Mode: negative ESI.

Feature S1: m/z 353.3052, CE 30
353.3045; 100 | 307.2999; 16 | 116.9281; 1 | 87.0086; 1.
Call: The ion is C22H41O3-. (p = 0.99). It comes off at 6.8 min.
Peaks: 87.0086 = C3H3O3-; 307.2999 = C21H39O- (loss of CH2O2); 353.3045 = precursor

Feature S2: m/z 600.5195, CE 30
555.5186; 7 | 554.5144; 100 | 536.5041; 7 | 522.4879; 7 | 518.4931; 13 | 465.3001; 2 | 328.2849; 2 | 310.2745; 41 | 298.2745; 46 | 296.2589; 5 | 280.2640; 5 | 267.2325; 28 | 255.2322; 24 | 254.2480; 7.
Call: The ion is C35H70NO6-. (p = 1.00). It comes off at 6.8 min.
Peaks: 254.2480 = C16H32NO-; 255.2322 = C16H31O2-; 267.2325 = C17H31O2-; 280.2640 = C18H34NO-; 296.2589 = C18H34NO2-; 298.2745 = C18H36NO2-; 310.2745 = C19H36NO2-; 518.4931 = C34H64NO2- (loss of CH6O4); 522.4879 = C33H64NO3- (loss of C2H6O3); 536.5041 = C34H66NO3- (loss of CH2O2 + H2O); 554.5144 = C34H68NO4- (loss of CH2O2)

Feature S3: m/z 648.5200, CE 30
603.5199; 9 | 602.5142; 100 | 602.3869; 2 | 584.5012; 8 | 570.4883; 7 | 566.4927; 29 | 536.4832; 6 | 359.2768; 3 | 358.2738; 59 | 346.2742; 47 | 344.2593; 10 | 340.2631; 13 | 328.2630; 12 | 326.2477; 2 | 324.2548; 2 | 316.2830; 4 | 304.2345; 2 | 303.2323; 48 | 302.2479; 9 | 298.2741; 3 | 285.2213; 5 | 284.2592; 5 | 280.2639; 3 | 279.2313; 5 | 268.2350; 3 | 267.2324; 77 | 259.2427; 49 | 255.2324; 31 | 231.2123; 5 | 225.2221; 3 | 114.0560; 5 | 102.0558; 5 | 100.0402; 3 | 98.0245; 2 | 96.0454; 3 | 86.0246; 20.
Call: The ion is C39H70NO6-. Likely class: Sphingolipids. (p = 0.99). It comes off at 6.8 min.
Peaks: 86.0246 = C3H4NO2-; 102.0558 = C4H8NO2-; 114.0560 = C5H8NO2-; 255.2324 = C16H31O2-; 259.2427 = C19H31-; 267.2324 = C17H31O2-; 284.2592 = C17H34NO2-; 285.2213 = C20H29O-; 302.2479 = C20H32NO-; 303.2323 = C20H31O2-; 328.2630 = C22H34NO-; 340.2631 = C23H34NO-; 344.2593 = C22H34NO2-; 346.2742 = C22H36NO2-; 358.2738 = C23H36NO2-; 536.4832 = C37H62NO- (loss of C2H8O5); 566.4927 = C38H64NO2- (loss of CH6O4); 570.4883 = C37H64NO3- (loss of C2H6O3); 602.5142 = C38H68NO4- (loss of CH2O2)

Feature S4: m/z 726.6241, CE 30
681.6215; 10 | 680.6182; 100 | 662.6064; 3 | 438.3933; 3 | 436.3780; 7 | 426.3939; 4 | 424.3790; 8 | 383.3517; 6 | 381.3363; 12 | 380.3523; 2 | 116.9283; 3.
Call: The ion is C43H84NO7-. (p = 1.00). It comes off at 6.8 min.
Peaks: 381.3363 = C24H45O3-; 383.3517 = C24H47O3-; 424.3790 = C26H50NO3-; 426.3939 = C26H52NO3-; 436.3780 = C27H50NO3-; 680.6182 = C42H82NO5- (loss of CH2O2)

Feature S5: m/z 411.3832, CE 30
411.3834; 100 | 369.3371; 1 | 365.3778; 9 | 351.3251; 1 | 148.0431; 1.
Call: The ion is C26H51O3-. (p = 1.00). It comes off at 6.8 min.
Peaks: 351.3251 = C23H43O2- (loss of C3H8O); 365.3778 = C25H49O- (loss of CH2O2); 369.3371 = C23H45O3- (loss of C3H6); 411.3834 = precursor

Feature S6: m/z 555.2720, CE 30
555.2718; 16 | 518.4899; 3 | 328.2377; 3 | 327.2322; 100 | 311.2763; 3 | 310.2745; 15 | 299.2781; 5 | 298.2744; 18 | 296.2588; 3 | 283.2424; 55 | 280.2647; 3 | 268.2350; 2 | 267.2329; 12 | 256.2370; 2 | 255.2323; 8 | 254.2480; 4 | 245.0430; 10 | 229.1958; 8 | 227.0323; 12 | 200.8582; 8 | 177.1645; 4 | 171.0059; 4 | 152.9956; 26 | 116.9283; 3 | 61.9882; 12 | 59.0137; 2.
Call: Lipid: LPG 22:6 (C28H45O9P, [M-H]-). Double-bond position and branching are not determined. It comes off at 6.8 min.
Peaks: 152.9956 = C3H6O5P-; 227.0323 = C6H12O7P-; 229.1958 = C17H25-; 245.0430 = C6H14O8P-; 255.2323 = C16H31O2-; 267.2329 = C17H31O2-; 283.2424 = C21H31-; 327.2322 = C22H31O2-; 555.2718 = precursor

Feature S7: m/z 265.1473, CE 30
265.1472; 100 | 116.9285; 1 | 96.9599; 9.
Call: Dodecyl sulfate, CCCCCCCCCCCCOS(=O)(=O)O or a close isomer (C12H26O4S, [M-H]-). (p = 0.91). It comes off at 6.9 min.
Chance of each structure for C12H26O4S [M-H]-: 0.91 Dodecyl sulfate, CCCCCCCCCCCCOS(=O)(=O)O; 0.09 none of these
Peaks: 96.9599 = HO4S- (loss of C12H24); 265.1472 = precursor

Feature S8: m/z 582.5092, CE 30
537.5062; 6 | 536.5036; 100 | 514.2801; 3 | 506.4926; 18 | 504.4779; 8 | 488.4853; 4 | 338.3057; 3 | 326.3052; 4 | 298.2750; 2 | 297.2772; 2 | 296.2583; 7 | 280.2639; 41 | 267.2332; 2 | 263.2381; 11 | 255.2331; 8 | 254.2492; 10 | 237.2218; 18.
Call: The ion is C35H68NO5-. (p = 1.00). It comes off at 6.9 min.
Peaks: 237.2218 = C16H29O-; 254.2492 = C16H32NO-; 255.2331 = C16H31O2-; 263.2381 = C18H31O-; 280.2639 = C18H34NO-; 296.2583 = C18H34NO2-; 504.4779 = C33H62NO2- (loss of C2H6O3); 506.4926 = C33H64NO2- (loss of C2H4O3); 536.5036 = C34H66NO3- (loss of CH2O2)

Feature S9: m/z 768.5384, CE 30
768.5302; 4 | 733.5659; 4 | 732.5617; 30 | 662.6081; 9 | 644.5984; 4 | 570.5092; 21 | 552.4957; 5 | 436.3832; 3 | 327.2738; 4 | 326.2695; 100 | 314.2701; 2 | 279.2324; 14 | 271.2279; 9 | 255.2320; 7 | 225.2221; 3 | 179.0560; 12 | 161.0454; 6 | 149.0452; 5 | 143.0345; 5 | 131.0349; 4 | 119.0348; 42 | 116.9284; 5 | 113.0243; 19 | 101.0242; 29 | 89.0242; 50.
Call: Likely formula C40H79NO10 ([M+Cl]-, ion C40H79ClNO10-). (p = 0.92). It comes off at 6.9 min.
Peaks: 89.0242 = C3H5O3-; 101.0242 = C4H5O3-; 113.0243 = C5H5O3-; 119.0348 = C4H7O4-; 131.0349 = C5H7O4-; 143.0345 = C6H7O4-; 149.0452 = C5H9O5-; 161.0454 = C6H9O5-; 179.0560 = C6H11O6-; 255.2320 = C16H31O2-; 271.2279 = C16H31O3-; 279.2324 = C18H31O2-; 326.2695 = C19H36NO3-; 570.5092 = C34H68NO5- (loss of C6H11ClO5); 732.5617 = C40H78NO10- (loss of HCl); 768.5302 = precursor

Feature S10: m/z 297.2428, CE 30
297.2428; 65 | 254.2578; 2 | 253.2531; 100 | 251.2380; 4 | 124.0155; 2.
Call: The ion is C18H33O3-. Possibly formed in the source. (p = 1.00). It comes off at 6.9 min.
Peaks: 251.2380 = C17H31O- (loss of CH2O2); 253.2531 = C17H33O- (loss of CO2); 297.2428 = precursor

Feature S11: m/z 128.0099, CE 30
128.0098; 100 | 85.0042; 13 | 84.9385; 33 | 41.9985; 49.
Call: The ion is C3H2N3O3-. (p = 1.00). It comes off at 6.9 min.
Peaks: 41.9985 = CNO- (loss of C2H2N2O2); 85.0042 = C2HN2O2- (loss of HNCO); 128.0098 = precursor

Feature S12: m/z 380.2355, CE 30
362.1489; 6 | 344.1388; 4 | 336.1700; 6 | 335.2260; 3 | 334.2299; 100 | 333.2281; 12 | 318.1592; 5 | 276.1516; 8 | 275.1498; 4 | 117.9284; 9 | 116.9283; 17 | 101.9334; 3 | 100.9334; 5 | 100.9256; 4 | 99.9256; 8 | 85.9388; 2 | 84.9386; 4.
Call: No confident match or formula. It comes off at 6.9 min.

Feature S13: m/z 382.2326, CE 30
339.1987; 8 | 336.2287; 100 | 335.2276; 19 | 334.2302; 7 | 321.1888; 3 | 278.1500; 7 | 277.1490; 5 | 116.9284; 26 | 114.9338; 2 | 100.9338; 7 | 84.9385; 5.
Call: No confident match or formula. It comes off at 6.9 min.

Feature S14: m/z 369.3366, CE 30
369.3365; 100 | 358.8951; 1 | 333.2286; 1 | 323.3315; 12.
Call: The ion is C23H45O3-. (p = 0.99). It comes off at 6.9 min.
Peaks: 323.3315 = C22H43O- (loss of CH2O2); 369.3365 = precursor

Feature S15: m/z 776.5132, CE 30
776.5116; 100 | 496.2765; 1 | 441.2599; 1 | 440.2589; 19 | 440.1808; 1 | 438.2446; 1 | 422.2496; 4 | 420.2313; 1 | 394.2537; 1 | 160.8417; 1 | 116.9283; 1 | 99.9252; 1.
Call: Not annotated. It comes off at 7.0 min.

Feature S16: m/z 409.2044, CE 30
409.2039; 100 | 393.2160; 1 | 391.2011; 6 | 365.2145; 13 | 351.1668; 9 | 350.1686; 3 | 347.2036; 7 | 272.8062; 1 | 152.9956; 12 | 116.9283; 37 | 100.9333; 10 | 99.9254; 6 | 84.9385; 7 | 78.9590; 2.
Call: Not annotated. It comes off at 7.0 min.

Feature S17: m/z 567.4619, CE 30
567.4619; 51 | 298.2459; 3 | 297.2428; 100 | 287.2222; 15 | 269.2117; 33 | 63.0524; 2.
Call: The ion is C34H63O6-. (p = 0.99). It comes off at 7.0 min.
Peaks: 269.2117 = C16H29O3-; 287.2222 = C16H31O4-; 297.2428 = C18H33O3-; 567.4619 = precursor

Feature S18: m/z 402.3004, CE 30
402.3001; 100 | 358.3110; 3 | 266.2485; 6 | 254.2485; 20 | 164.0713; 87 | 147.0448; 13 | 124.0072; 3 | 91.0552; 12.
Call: Phe-C16:0, CCCCCCCCCCCCCCCC(=O)NC(Cc1ccccc1)C(=O)O or a close isomer (C25H41NO3, [M-H]-). (p = 0.95). It comes off at 7.0 min.
Chance of each structure for C25H41NO3 [M-H]-: 0.95 Phe-C16:0, CCCCCCCCCCCCCCCC(=O)NC(Cc1ccccc1)C(=O)O; 0.05 none of these
Peaks: 91.0552 = C7H7-; 147.0448 = C9H7O2-; 164.0713 = C9H10NO2-; 254.2485 = C16H32NO- (loss of C9H8O2); 266.2485 = C17H32NO- (loss of C8H8O2); 402.3001 = precursor

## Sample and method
Source: Mus musculus
Instrument: Thermo Orbitrap Exploris 120
Dose: 24 mg/kg
Strain: C57BL/6J
Extract: 80% methanol-water
Treatment: sodium fluoride (gavage)
Material: ileal contents
Time: 8 weeks
Project: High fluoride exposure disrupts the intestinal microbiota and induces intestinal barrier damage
